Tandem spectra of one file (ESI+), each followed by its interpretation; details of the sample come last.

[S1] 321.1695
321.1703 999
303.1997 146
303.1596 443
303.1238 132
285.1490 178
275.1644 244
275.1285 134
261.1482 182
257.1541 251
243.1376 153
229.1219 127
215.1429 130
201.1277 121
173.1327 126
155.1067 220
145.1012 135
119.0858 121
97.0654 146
C18H25O5+; most likely C18H24O5 as [M+H]+. No structure assigned. Elutes at 6.7 min.
Assigned peaks: 97.0654 = C6H9O+; 119.0858 = C9H11+; 155.1067 = C9H15O2+ (loss of C9H10O3); 173.1327 = C13H17+ (loss of C5H8O5); 201.1277 = C14H17O+ (loss of C4H8O4); 215.1429 = C15H19O+ (loss of C3H6O4); 257.1541 = C17H21O2+ (loss of CH2O2 + H2O); 275.1285 = C16H19O4+ (loss of C2H6O); 275.1644 = C17H23O3+ (loss of CH2O2); 285.1490 = C18H21O3+ (loss of 2 H2O); 303.1596 = C18H23O4+ (loss of H2O); 321.1703 = precursor

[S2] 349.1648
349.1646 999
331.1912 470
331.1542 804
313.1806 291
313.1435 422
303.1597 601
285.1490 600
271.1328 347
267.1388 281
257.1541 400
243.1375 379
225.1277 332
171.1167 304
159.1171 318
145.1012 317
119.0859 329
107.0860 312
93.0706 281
C19H25O6+; most likely C19H24O6 as [M+H]+. No structure assigned. Elutes at 7.1 min.
Assigned peaks: 93.0706 = C7H9+; 107.0860 = C8H11+; 119.0859 = C9H11+; 159.1171 = C12H15+ (loss of C7H10O6); 171.1167 = C13H15+ (loss of C6H10O6); 225.1277 = C16H17O+ (loss of C3H8O5); 257.1541 = C17H21O2+ (loss of C2H4O4); 267.1388 = C18H19O2+ (loss of CH6O4); 285.1490 = C18H21O3+ (loss of CH2O2 + H2O); 303.1597 = C18H23O4+ (loss of CH2O2); 331.1542 = C19H23O5+ (loss of H2O); 349.1646 = precursor

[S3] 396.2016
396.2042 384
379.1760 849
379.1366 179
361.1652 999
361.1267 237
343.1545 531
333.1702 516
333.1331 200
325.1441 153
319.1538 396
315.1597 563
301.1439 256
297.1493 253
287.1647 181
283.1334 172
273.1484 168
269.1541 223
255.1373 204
C20H30NO7+; most likely C20H26O7 as [M+NH4]+. No structure assigned. Elutes at 6.8 min.
Assigned peaks: 269.1541 = C18H21O2+ (loss of C2H9NO5); 283.1334 = C18H19O3+ (loss of C2H11NO4); 287.1647 = C18H23O3+ (loss of C2H7NO4); 297.1493 = C19H21O3+ (loss of CH9NO4); 301.1439 = C18H21O4+ (loss of C2H9NO3); 315.1597 = C19H23O4+ (loss of CH7NO3); 325.1441 = C20H21O4+ (loss of H9NO3); 333.1702 = C19H25O5+ (loss of CH5NO2); 343.1545 = C20H23O5+ (loss of 2 H2O + NH3); 361.1652 = C20H25O6+ (loss of H2O + NH3); 379.1760 = C20H27O7+ (loss of NH3); 396.2042 = precursor

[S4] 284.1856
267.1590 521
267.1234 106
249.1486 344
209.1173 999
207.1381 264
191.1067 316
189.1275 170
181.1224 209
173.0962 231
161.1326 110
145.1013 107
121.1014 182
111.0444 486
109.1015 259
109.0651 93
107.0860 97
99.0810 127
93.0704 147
C15H26NO4+; most likely C15H22O4 as [M+NH4]+. No structure assigned. Elutes at 6.7 min.
Assigned peaks: 93.0704 = C7H9+ (loss of C8H17NO4); 99.0810 = C6H11O+ (loss of C9H15NO3); 107.0860 = C8H11+ (loss of C7H15NO4); 109.0651 = C7H9O+ (loss of C8H17NO3); 109.1015 = C8H13+ (loss of C7H13NO4); 111.0444 = C6H7O2+ (loss of C9H19NO2); 121.1014 = C9H13+ (loss of C6H13NO4); 161.1326 = C12H17+ (loss of C3H9NO4); 173.0962 = C12H13O+ (loss of C3H13NO3); 181.1224 = C11H17O2+ (loss of C4H9NO2); 189.1275 = C13H17O+ (loss of C2H9NO3); 191.1067 = C12H15O2+ (loss of C3H11NO2); 207.1381 = C13H19O2+ (loss of C2H7NO2); 209.1173 = C12H17O3+ (loss of C3H9NO); 249.1486 = C15H21O3+ (loss of H2O + NH3); 267.1590 = C15H23O4+ (loss of NH3)

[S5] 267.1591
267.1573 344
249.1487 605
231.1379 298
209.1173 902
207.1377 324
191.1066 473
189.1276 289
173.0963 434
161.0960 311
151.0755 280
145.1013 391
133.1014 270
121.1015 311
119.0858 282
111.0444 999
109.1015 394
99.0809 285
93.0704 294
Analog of parthenolide (C=C1C(=O)OC2C1CCC(C)=CCCC1(C)OC21); mass difference +18.0106, +H2O. That gives C15H23O4+. The link is tentative. Elutes at 6.5 min.
Assigned peaks: 93.0704 = C7H9+ (loss of C8H14O4); 99.0809 = C6H11O+ (loss of C9H12O3); 109.1015 = C8H13+ (loss of C7H10O4); 119.0858 = C9H11+ (loss of C6H12O4); 121.1015 = C9H13+ (loss of C6H10O4); 151.0755 = C9H11O2+ (loss of C6H12O2); 161.0960 = C11H13O+ (loss of C4H10O3); 173.0963 = C12H13O+ (loss of C3H10O3); 189.1276 = C13H17O+ (loss of C2H6O3); 191.1066 = C12H15O2+ (loss of C3H8O2); 207.1377 = C13H19O2+ (loss of C2H4O2); 209.1173 = C12H17O3+ (loss of C3H6O); 231.1379 = C15H19O2+ (loss of 2 H2O); 249.1487 = C15H21O3+ (loss of H2O); 267.1573 = precursor

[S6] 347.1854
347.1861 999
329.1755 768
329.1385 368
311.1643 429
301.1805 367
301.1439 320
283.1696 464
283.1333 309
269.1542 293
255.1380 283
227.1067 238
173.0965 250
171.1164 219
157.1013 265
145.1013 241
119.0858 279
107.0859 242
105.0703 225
Composition C20H27O5+; not identified further. Elutes at 7.2 min.
Assigned peaks: 105.0703 = C8H9+; 107.0859 = C8H11+; 119.0858 = C9H11+; 157.1013 = C12H13+ (loss of C8H14O5); 171.1164 = C13H15+ (loss of C7H12O5); 173.0965 = C12H13O+ (loss of C8H14O4); 227.1067 = C15H15O2+ (loss of C5H12O3); 255.1380 = C17H19O2+ (loss of C3H8O3); 269.1542 = C18H21O2+ (loss of C2H6O3); 283.1333 = C18H19O3+ (loss of C2H8O2); 283.1696 = C19H23O2+ (loss of CH2O2 + H2O); 301.1439 = C18H21O4+ (loss of C2H6O); 301.1805 = C19H25O3+ (loss of CH2O2); 311.1643 = C20H23O3+ (loss of 2 H2O); 329.1755 = C20H25O4+ (loss of H2O); 347.1861 = precursor

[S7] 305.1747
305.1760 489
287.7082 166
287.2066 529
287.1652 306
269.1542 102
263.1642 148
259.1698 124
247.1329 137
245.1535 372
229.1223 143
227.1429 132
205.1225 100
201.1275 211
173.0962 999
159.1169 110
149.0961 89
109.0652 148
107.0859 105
Composition C18H25O4+; not identified further. Elutes at 7.4 min.
Assigned peaks: 107.0859 = C8H11+ (loss of C10H14O4); 109.0652 = C7H9O+ (loss of C11H16O3); 149.0961 = C10H13O+ (loss of C8H12O3); 159.1169 = C12H15+ (loss of C6H10O4); 173.0962 = C12H13O+ (loss of C6H12O3); 201.1275 = C14H17O+ (loss of C4H8O3); 205.1225 = C13H17O2+ (loss of C5H8O2); 227.1429 = C16H19O+ (loss of C2H6O3); 229.1223 = C15H17O2+ (loss of C3H8O2); 245.1535 = C16H21O2+ (loss of C2H4O2); 247.1329 = C15H19O3+ (loss of C3H6O); 259.1698 = C17H23O2+ (loss of CH2O2); 263.1642 = C16H23O3+ (loss of C2H2O); 269.1542 = C18H21O2+ (loss of 2 H2O); 287.1652 = C18H23O3+ (loss of H2O); 305.1760 = precursor

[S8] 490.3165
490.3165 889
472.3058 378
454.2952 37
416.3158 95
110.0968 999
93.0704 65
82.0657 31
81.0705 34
Composition C28H44NO6+; not identified further. Elutes at 7.0 min.
Assigned peaks: 93.0704 = C7H9+; 110.0968 = C7H12N+; 490.3165 = precursor
Structure candidates for C28H43NO6 [M+H]+, most likely first: Borrelidin, CC1CC(C)CC(C)C(O)C(C#N)=CC=CCC(C2CCCC2C(=O)O)OC(=O)CC(O)C(C)C1 (14%); none of these (86%)

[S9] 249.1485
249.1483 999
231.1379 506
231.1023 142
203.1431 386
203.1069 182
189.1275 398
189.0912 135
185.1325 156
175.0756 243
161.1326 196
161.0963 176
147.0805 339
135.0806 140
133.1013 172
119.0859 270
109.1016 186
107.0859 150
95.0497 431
C15H21O3+; most likely C15H20O3 as [M+H]+. No structure assigned. Class: Prenol lipids. Elutes at 7.6 min.
Assigned peaks: 95.0497 = C6H7O+ (loss of C9H14O2); 107.0859 = C8H11+ (loss of C7H10O3); 109.1016 = C8H13+ (loss of C7H8O3); 119.0859 = C9H11+ (loss of C6H10O3); 135.0806 = C9H11O+ (loss of C6H10O2); 147.0805 = C10H11O+ (loss of C5H10O2); 161.0963 = C11H13O+ (loss of C4H8O2); 161.1326 = C12H17+ (loss of C3H4O3); 175.0756 = C11H11O2+ (loss of C4H10O); 185.1325 = C14H17+ (loss of CH2O2 + H2O); 189.0912 = C12H13O2+ (loss of C3H8O); 189.1275 = C13H17O+ (loss of C2H4O2); 203.1069 = C13H15O2+ (loss of C2H6O); 203.1431 = C14H19O+ (loss of CH2O2); 231.1379 = C15H19O2+ (loss of H2O); 249.1483 = precursor

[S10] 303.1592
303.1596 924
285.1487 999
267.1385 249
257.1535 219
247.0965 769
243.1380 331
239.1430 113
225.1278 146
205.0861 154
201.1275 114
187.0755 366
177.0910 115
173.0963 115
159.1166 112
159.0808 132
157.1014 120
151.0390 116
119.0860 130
Composition C18H23O4+; not identified further. Elutes at 7.6 min.
Assigned peaks: 119.0860 = C9H11+ (loss of C9H12O4); 151.0390 = C8H7O3+ (loss of C10H16O); 157.1014 = C12H13+ (loss of C6H10O4); 159.0808 = C11H11O+ (loss of C7H12O3); 159.1166 = C12H15+ (loss of C6H8O4); 173.0963 = C12H13O+ (loss of C6H10O3); 177.0910 = C11H13O2+ (loss of C7H10O2); 187.0755 = C12H11O2+ (loss of C6H12O2); 201.1275 = C14H17O+ (loss of C4H6O3); 205.0861 = C12H13O3+ (loss of C6H10O); 225.1278 = C16H17O+ (loss of C2H6O3); 239.1430 = C17H19O+ (loss of CH2O2 + H2O); 243.1380 = C16H19O2+ (loss of C2H4O2); 247.0965 = C14H15O4+ (loss of C4H8); 257.1535 = C17H21O2+ (loss of CH2O2); 267.1385 = C18H19O2+ (loss of 2 H2O); 285.1487 = C18H21O3+ (loss of H2O); 303.1596 = precursor

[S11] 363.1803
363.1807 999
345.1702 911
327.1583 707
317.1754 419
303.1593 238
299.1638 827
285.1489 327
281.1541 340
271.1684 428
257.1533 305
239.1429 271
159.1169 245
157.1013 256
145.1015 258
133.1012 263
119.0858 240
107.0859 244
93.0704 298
C20H27O6+; most likely C20H26O6 as [M+H]+. No structure assigned. Elutes at 7.1 min.
Assigned peaks: 93.0704 = C7H9+; 107.0859 = C8H11+; 119.0858 = C9H11+; 157.1013 = C12H13+; 159.1169 = C12H15+; 239.1429 = C17H19O+ (loss of C3H8O5); 281.1541 = C19H21O2+ (loss of CH6O4); 285.1489 = C18H21O3+ (loss of C2H6O3); 303.1593 = C18H23O4+ (loss of C2H4O2); 317.1754 = C19H25O4+ (loss of CH2O2); 345.1702 = C20H25O5+ (loss of H2O); 363.1807 = precursor

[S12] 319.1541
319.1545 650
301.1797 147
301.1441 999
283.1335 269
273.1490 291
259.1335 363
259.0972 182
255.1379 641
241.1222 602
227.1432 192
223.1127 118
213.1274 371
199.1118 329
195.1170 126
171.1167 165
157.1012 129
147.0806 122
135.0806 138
Composition C18H23O5+; not identified further. Elutes at 7.0 min.
Assigned peaks: 135.0806 = C9H11O+ (loss of C9H12O4); 147.0806 = C10H11O+ (loss of C8H12O4); 157.1012 = C12H13+ (loss of C6H10O5); 171.1167 = C13H15+ (loss of C5H8O5); 195.1170 = C15H15+ (loss of C3H8O5); 199.1118 = C14H15O+ (loss of C4H8O4); 213.1274 = C15H17O+ (loss of C3H6O4); 223.1127 = C16H15O+ (loss of C2H8O4); 227.1432 = C16H19O+ (loss of C2H4O4); 241.1222 = C16H17O2+ (loss of C2H6O3); 255.1379 = C17H19O2+ (loss of CH2O2 + H2O); 259.0972 = C15H15O4+ (loss of C3H8O); 259.1335 = C16H19O3+ (loss of C2H4O2); 273.1490 = C17H21O3+ (loss of CH2O2); 283.1335 = C18H19O3+ (loss of 2 H2O); 301.1441 = C18H21O4+ (loss of H2O); 319.1545 = precursor

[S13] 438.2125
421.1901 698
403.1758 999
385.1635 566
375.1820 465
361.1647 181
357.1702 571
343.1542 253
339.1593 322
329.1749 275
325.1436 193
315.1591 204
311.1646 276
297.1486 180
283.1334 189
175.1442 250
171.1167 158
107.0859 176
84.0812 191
C22H32NO8+; most likely C22H28O8 as [M+NH4]+. No structure assigned. Elutes at 6.5 min.
Assigned peaks: 107.0859 = C8H11+; 171.1167 = C13H15+; 297.1486 = C19H21O3+ (loss of C3H11NO5); 311.1646 = C20H23O3+ (loss of C2H9NO5); 325.1436 = C20H21O4+ (loss of C2H11NO4); 329.1749 = C20H25O4+ (loss of C2H7NO4); 339.1593 = C21H23O4+ (loss of CH9NO4); 343.1542 = C20H23O5+ (loss of C2H9NO3); 357.1702 = C21H25O5+ (loss of CH7NO3); 361.1647 = C20H25O6+ (loss of C2H7NO2); 375.1820 = C21H27O6+ (loss of CH5NO2); 403.1758 = C22H27O7+ (loss of H2O + NH3)

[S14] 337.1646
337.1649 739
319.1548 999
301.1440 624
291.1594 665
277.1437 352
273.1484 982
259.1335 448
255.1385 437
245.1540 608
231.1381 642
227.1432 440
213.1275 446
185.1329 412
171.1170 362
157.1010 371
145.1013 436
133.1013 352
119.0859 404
C18H25O6+; most likely C18H24O6 as [M+H]+. No structure assigned. Elutes at 6.7 min.
Assigned peaks: 119.0859 = C9H11+; 157.1010 = C12H13+ (loss of C6H12O6); 171.1170 = C13H15+ (loss of C5H10O6); 185.1329 = C14H17+ (loss of C4H8O6); 213.1275 = C15H17O+ (loss of C3H8O5); 227.1432 = C16H19O+ (loss of C2H6O5); 231.1381 = C15H19O2+ (loss of C3H6O4); 245.1540 = C16H21O2+ (loss of C2H4O4); 255.1385 = C17H19O2+ (loss of CH6O4); 259.1335 = C16H19O3+ (loss of C2H6O3); 277.1437 = C16H21O4+ (loss of C2H4O2); 291.1594 = C17H23O4+ (loss of CH2O2); 301.1440 = C18H21O4+ (loss of 2 H2O); 319.1548 = C18H23O5+ (loss of H2O); 337.1649 = precursor

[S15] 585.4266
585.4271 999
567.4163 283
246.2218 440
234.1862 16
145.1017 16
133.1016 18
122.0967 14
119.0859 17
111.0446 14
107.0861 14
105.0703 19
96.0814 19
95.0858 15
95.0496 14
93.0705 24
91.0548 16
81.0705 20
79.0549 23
Composition C35H57N2O5+; not identified further. Elutes at 7.7 min.
Assigned peaks: 79.0549 = C6H7+; 81.0705 = C6H9+; 93.0705 = C7H9+; 96.0814 = C6H10N+; 105.0703 = C8H9+; 246.2218 = C17H28N+; 567.4163 = C35H55N2O4+ (loss of H2O); 585.4271 = precursor

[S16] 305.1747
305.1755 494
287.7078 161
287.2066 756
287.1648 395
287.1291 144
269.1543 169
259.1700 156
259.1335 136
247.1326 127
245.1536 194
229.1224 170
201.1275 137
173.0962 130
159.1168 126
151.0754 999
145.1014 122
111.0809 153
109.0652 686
Composition C18H25O4+; not identified further. Elutes at 7.2 min.
Assigned peaks: 109.0652 = C7H9O+ (loss of C11H16O3); 111.0809 = C7H11O+ (loss of C11H14O3); 151.0754 = C9H11O2+ (loss of C9H14O2); 159.1168 = C12H15+ (loss of C6H10O4); 173.0962 = C12H13O+ (loss of C6H12O3); 201.1275 = C14H17O+ (loss of C4H8O3); 229.1224 = C15H17O2+ (loss of C3H8O2); 245.1536 = C16H21O2+ (loss of C2H4O2); 259.1335 = C16H19O3+ (loss of C2H6O); 259.1700 = C17H23O2+ (loss of CH2O2); 269.1543 = C18H21O2+ (loss of 2 H2O); 287.1648 = C18H23O3+ (loss of H2O); 305.1755 = precursor

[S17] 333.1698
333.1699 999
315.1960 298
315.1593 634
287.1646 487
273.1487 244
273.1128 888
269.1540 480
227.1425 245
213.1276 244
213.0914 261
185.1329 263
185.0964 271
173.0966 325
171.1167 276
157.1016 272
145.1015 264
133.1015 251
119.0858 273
Composition C19H25O5+; not identified further. Elutes at 7.4 min.
Assigned peaks: 119.0858 = C9H11+; 157.1016 = C12H13+ (loss of C7H12O5); 171.1167 = C13H15+ (loss of C6H10O5); 173.0966 = C12H13O+ (loss of C7H12O4); 185.0964 = C13H13O+ (loss of C6H12O4); 185.1329 = C14H17+ (loss of C5H8O5); 213.0914 = C14H13O2+ (loss of C5H12O3); 213.1276 = C15H17O+ (loss of C4H8O4); 269.1540 = C18H21O2+ (loss of CH2O2 + H2O); 273.1128 = C16H17O4+ (loss of C3H8O); 273.1487 = C17H21O3+ (loss of C2H4O2); 287.1646 = C18H23O3+ (loss of CH2O2); 315.1593 = C19H23O4+ (loss of H2O); 333.1699 = precursor

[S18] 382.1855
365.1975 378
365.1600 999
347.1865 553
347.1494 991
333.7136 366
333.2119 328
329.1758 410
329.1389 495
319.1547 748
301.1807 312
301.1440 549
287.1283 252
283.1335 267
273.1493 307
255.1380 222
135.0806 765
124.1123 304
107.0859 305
Composition C19H28NO7+; not identified further. Elutes at 6.6 min.
Assigned peaks: 107.0859 = C8H11+; 135.0806 = C9H11O+; 255.1380 = C17H19O2+ (loss of C2H9NO5); 273.1493 = C17H21O3+ (loss of C2H7NO4); 283.1335 = C18H19O3+ (loss of CH9NO4); 287.1283 = C17H19O4+ (loss of C2H9NO3); 301.1440 = C18H21O4+ (loss of CH7NO3); 319.1547 = C18H23O5+ (loss of CH5NO2); 329.1389 = C19H21O5+ (loss of 2 H2O + NH3); 347.1494 = C19H23O6+ (loss of H2O + NH3); 365.1600 = C19H25O7+ (loss of NH3)

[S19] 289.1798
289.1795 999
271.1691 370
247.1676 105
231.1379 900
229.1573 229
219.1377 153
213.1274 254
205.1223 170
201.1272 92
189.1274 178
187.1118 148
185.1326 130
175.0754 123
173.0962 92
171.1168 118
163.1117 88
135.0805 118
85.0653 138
Composition C18H25O3+; not identified further. Elutes at 7.2 min.
Assigned peaks: 85.0653 = C5H9O+; 135.0805 = C9H11O+ (loss of C9H14O2); 163.1117 = C11H15O+ (loss of C7H10O2); 171.1168 = C13H15+ (loss of C5H10O3); 173.0962 = C12H13O+ (loss of C6H12O2); 175.0754 = C11H11O2+ (loss of C7H14O); 185.1326 = C14H17+ (loss of C4H8O3); 187.1118 = C13H15O+ (loss of C5H10O2); 189.1274 = C13H17O+ (loss of C5H8O2); 201.1272 = C14H17O+ (loss of C4H8O2); 205.1223 = C13H17O2+ (loss of C5H8O); 213.1274 = C15H17O+ (loss of C3H8O2); 231.1379 = C15H19O2+ (loss of C3H6O); 289.1795 = precursor

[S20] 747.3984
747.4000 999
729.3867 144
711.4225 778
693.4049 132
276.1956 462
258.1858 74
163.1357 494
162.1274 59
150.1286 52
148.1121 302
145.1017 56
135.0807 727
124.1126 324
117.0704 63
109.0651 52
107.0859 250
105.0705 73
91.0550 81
Formula only (level 4): ion C33H57ClFN8O8+; adduct uncertain. Elutes at 7.3 min.
Assigned peaks: 107.0859 = C8H11+; 109.0651 = C7H9O+; 117.0704 = C9H9+; 124.1126 = C8H14N+; 135.0807 = C9H11O+; 148.1121 = C10H14N+; 162.1274 = C11H16N+; 163.1357 = C6H16FN4+; 258.1858 = C17H24NO+; 711.4225 = C33H56FN8O8+ (loss of HCl); 729.3867 = C33H55ClFN8O7+ (loss of H2O); 747.4000 = precursor

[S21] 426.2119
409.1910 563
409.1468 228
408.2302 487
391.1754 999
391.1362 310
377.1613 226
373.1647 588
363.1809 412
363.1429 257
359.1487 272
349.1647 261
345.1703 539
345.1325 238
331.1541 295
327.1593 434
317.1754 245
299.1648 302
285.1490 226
C21H32NO8+; most likely C21H28O8 as [M+NH4]+. No structure assigned. Elutes at 6.5 min.
Assigned peaks: 285.1490 = C18H21O3+ (loss of C3H11NO5); 299.1648 = C19H23O3+ (loss of C2H9NO5); 317.1754 = C19H25O4+ (loss of C2H7NO4); 327.1593 = C20H23O4+ (loss of CH9NO4); 345.1703 = C20H25O5+ (loss of CH7NO3); 363.1809 = C20H27O6+ (loss of CH5NO2); 373.1647 = C21H25O6+ (loss of 2 H2O + NH3); 377.1613 = C20H25O7+ (loss of CH7NO); 391.1754 = C21H27O7+ (loss of H2O + NH3)

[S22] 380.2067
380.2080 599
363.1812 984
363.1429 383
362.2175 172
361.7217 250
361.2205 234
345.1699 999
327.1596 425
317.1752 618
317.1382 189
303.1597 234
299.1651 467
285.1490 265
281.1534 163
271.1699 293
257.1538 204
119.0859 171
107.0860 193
C20H30NO6+; most likely C20H26O6 as [M+NH4]+. No structure assigned. Elutes at 7.6 min.
Assigned peaks: 107.0860 = C8H11+; 119.0859 = C9H11+; 257.1538 = C17H21O2+ (loss of C3H9NO4); 271.1699 = C18H23O2+ (loss of C2H7NO4); 285.1490 = C18H21O3+ (loss of C2H9NO3); 299.1651 = C19H23O3+ (loss of CH7NO3); 303.1597 = C18H23O4+ (loss of C2H7NO2); 317.1752 = C19H25O4+ (loss of CH5NO2); 327.1596 = C20H23O4+ (loss of 2 H2O + NH3); 345.1699 = C20H25O5+ (loss of H2O + NH3); 363.1812 = C20H27O6+ (loss of NH3); 380.2080 = precursor

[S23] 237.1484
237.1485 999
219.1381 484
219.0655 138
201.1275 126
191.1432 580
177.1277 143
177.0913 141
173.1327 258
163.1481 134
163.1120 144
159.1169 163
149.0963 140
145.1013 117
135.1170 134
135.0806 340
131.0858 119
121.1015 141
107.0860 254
C14H21O3+; most likely C14H20O3 as [M+H]+. No structure assigned. Elutes at 7.5 min.
Assigned peaks: 107.0860 = C8H11+ (loss of C6H10O3); 121.1015 = C9H13+ (loss of C5H8O3); 131.0858 = C10H11+ (loss of C4H10O3); 135.0806 = C9H11O+ (loss of C5H10O2); 135.1170 = C10H15+ (loss of C4H6O3); 149.0963 = C10H13O+ (loss of C4H8O2); 159.1169 = C12H15+ (loss of C2H6O3); 163.1120 = C11H15O+ (loss of C3H6O2); 163.1481 = C12H19+ (loss of C2H2O3); 173.1327 = C13H17+ (loss of CH2O2 + H2O); 177.0913 = C11H13O2+ (loss of C3H8O); 177.1277 = C12H17O+ (loss of C2H4O2); 191.1432 = C13H19O+ (loss of CH2O2); 201.1275 = C14H17O+ (loss of 2 H2O); 219.1381 = C14H19O2+ (loss of H2O); 237.1485 = precursor

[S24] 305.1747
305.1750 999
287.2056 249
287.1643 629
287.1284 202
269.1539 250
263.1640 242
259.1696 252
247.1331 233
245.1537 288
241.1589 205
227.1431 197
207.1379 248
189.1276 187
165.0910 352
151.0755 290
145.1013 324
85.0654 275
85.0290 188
Composition C18H25O4+; not identified further. Elutes at 7.1 min.
Assigned peaks: 85.0290 = C4H5O2+; 85.0654 = C5H9O+; 151.0755 = C9H11O2+ (loss of C9H14O2); 165.0910 = C10H13O2+ (loss of C8H12O2); 189.1276 = C13H17O+ (loss of C5H8O3); 207.1379 = C13H19O2+ (loss of C5H6O2); 227.1431 = C16H19O+ (loss of C2H6O3); 241.1589 = C17H21O+ (loss of CH2O2 + H2O); 245.1537 = C16H21O2+ (loss of C2H4O2); 247.1331 = C15H19O3+ (loss of C3H6O); 259.1696 = C17H23O2+ (loss of CH2O2); 269.1539 = C18H21O2+ (loss of 2 H2O); 287.1643 = C18H23O3+ (loss of H2O); 305.1750 = precursor

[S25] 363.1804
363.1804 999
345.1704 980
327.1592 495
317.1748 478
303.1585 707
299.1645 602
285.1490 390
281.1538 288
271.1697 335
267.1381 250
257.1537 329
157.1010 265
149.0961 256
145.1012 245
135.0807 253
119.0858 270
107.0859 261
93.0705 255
C20H27O6+; most likely C20H26O6 as [M+H]+. No structure assigned. Elutes at 7.2 min.
Assigned peaks: 93.0705 = C7H9+; 107.0859 = C8H11+; 119.0858 = C9H11+; 135.0807 = C9H11O+; 149.0961 = C10H13O+; 157.1010 = C12H13+; 257.1537 = C17H21O2+ (loss of C3H6O4); 267.1381 = C18H19O2+ (loss of C2H8O4); 271.1697 = C18H23O2+ (loss of C2H4O4); 281.1538 = C19H21O2+ (loss of CH6O4); 285.1490 = C18H21O3+ (loss of C2H6O3); 299.1645 = C19H23O3+ (loss of CH2O2 + H2O); 327.1592 = C20H23O4+ (loss of 2 H2O); 345.1704 = C20H25O5+ (loss of H2O); 363.1804 = precursor

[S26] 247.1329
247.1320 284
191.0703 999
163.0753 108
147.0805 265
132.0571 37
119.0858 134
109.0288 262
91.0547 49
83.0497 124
Composition C15H19O3+; not identified further. Elutes at 6.5 min.
Assigned peaks: 83.0497 = C5H7O+ (loss of C10H12O2); 91.0547 = C7H7+ (loss of C8H12O3); 109.0288 = C6H5O2+ (loss of C9H14O); 119.0858 = C9H11+ (loss of C6H8O3); 147.0805 = C10H11O+ (loss of C5H8O2); 163.0753 = C10H11O2+ (loss of C5H8O); 191.0703 = C11H11O3+ (loss of C4H8); 247.1320 = precursor

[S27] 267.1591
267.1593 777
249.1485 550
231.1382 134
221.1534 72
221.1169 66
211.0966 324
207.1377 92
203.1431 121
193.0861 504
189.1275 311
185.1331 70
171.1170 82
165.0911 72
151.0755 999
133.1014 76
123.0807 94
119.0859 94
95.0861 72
C15H23O4+; most likely C15H22O4 as [M+H]+. No structure assigned. Elutes at 6.9 min.
Assigned peaks: 95.0861 = C7H11+ (loss of C8H12O4); 119.0859 = C9H11+ (loss of C6H12O4); 123.0807 = C8H11O+ (loss of C7H12O3); 151.0755 = C9H11O2+ (loss of C6H12O2); 165.0911 = C10H13O2+ (loss of C5H10O2); 171.1170 = C13H15+ (loss of C2H8O4); 185.1331 = C14H17+ (loss of CH6O4); 189.1275 = C13H17O+ (loss of C2H6O3); 193.0861 = C11H13O3+ (loss of C4H10O); 203.1431 = C14H19O+ (loss of CH2O2 + H2O); 207.1377 = C13H19O2+ (loss of C2H4O2); 211.0966 = C11H15O4+ (loss of C4H8); 221.1534 = C14H21O2+ (loss of CH2O2); 231.1382 = C15H19O2+ (loss of 2 H2O); 249.1485 = C15H21O3+ (loss of H2O); 267.1593 = precursor

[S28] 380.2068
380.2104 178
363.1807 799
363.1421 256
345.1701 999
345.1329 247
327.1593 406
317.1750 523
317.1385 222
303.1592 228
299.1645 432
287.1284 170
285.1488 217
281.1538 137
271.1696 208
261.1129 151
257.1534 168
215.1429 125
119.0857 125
C20H30NO6+; most likely C20H26O6 as [M+NH4]+. No structure assigned. Elutes at 7.0 min.
Assigned peaks: 119.0857 = C9H11+; 215.1429 = C15H19O+ (loss of C5H11NO5); 261.1129 = C15H17O4+ (loss of C5H13NO2); 271.1696 = C18H23O2+ (loss of C2H7NO4); 281.1538 = C19H21O2+ (loss of CH9NO4); 285.1488 = C18H21O3+ (loss of C2H9NO3); 287.1284 = C17H19O4+ (loss of C3H11NO2); 299.1645 = C19H23O3+ (loss of CH7NO3); 303.1592 = C18H23O4+ (loss of C2H7NO2); 317.1385 = C18H21O5+ (loss of C2H9NO); 317.1750 = C19H25O4+ (loss of CH5NO2); 327.1593 = C20H23O4+ (loss of 2 H2O + NH3); 345.1701 = C20H25O5+ (loss of H2O + NH3); 363.1807 = C20H27O6+ (loss of NH3); 380.2104 = precursor

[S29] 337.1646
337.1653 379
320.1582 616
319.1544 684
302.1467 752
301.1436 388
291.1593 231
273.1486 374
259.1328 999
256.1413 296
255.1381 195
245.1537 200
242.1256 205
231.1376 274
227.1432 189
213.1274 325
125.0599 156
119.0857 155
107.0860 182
C18H25O6+; most likely C18H24O6 as [M+H]+. No structure assigned. Elutes at 6.9 min.
Assigned peaks: 107.0860 = C8H11+; 119.0857 = C9H11+; 125.0599 = C7H9O2+; 213.1274 = C15H17O+ (loss of C3H8O5); 227.1432 = C16H19O+ (loss of C2H6O5); 245.1537 = C16H21O2+ (loss of C2H4O4); 255.1381 = C17H19O2+ (loss of CH6O4); 259.1328 = C16H19O3+ (loss of C2H6O3); 273.1486 = C17H21O3+ (loss of CH2O2 + H2O); 291.1593 = C17H23O4+ (loss of CH2O2); 301.1436 = C18H21O4+ (loss of 2 H2O); 319.1544 = C18H23O5+ (loss of H2O); 337.1653 = precursor

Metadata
Source given for the study: environmental samples
Acquired on: Q Exactive
Preparation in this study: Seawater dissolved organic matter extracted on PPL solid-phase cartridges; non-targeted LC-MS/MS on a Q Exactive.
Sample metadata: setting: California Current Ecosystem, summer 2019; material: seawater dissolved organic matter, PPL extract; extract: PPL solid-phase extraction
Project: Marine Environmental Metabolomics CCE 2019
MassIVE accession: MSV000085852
